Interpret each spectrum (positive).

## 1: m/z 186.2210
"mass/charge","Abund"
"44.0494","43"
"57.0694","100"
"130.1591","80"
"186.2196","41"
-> The ion is C12H28N+. Likely class: Organonitrogen compounds.
Peak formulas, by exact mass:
186.2196: precursor
130.1591: C8H20N+ (loss of C4H8)
57.0694: C4H9+ (loss of C8H19N)
44.0494: C2H6N+ (loss of C10H22)

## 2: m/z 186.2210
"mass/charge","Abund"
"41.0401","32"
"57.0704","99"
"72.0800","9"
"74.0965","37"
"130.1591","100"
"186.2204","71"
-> The ion is C12H28N+.
Peak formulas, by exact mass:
186.2204: precursor
130.1591: C8H20N+ (loss of C4H8)
74.0965: C4H12N+ (loss of C8H16)
72.0800: C4H10N+ (loss of C8H18)
57.0704: C4H9+ (loss of C8H19N)

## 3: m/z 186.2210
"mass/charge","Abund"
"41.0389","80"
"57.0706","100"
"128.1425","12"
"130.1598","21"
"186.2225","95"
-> The ion is C12H28N+.
Peak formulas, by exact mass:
186.2225: precursor
130.1598: C8H20N+ (loss of C4H8)
128.1425: C8H18N+ (loss of C4H10)
57.0706: C4H9+ (loss of C8H19N)
41.0389: C3H5+ (loss of C9H23N)

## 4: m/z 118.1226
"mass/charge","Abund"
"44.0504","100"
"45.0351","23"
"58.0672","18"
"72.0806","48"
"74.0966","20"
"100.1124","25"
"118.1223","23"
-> Putatively N,N-Diethylethanolamine (C6H15NO, [M+H]+): CCN(CC)CCO. Belongs to Organic nitrogen compounds / Organonitrogen compounds. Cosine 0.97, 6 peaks.
Peak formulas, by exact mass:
118.1223: precursor
100.1124: C6H14N+ (loss of H2O)
74.0966: C4H12N+ (loss of C2H4O)
72.0806: C4H10N+ (loss of C2H6O)
44.0504: C2H6N+ (loss of C4H10O)

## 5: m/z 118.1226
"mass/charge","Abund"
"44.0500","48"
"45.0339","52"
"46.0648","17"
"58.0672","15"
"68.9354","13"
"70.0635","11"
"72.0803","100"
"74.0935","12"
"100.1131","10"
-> Putatively N,N-Diethylethanolamine (C6H15NO, [M+H]+): CCN(CC)CCO. (Organonitrogen compounds). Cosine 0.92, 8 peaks.
Peak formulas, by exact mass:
100.1131: C6H14N+ (loss of H2O)
72.0803: C4H10N+ (loss of C2H6O)
46.0648: C2H8N+ (loss of C4H8O)
45.0339: C2H5O+ (loss of C4H11N)
44.0500: C2H6N+ (loss of C4H10O)

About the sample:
Sample origin: Homo sapiens
Mass spectrometer: 6545 Q-TOF LC/MS
Study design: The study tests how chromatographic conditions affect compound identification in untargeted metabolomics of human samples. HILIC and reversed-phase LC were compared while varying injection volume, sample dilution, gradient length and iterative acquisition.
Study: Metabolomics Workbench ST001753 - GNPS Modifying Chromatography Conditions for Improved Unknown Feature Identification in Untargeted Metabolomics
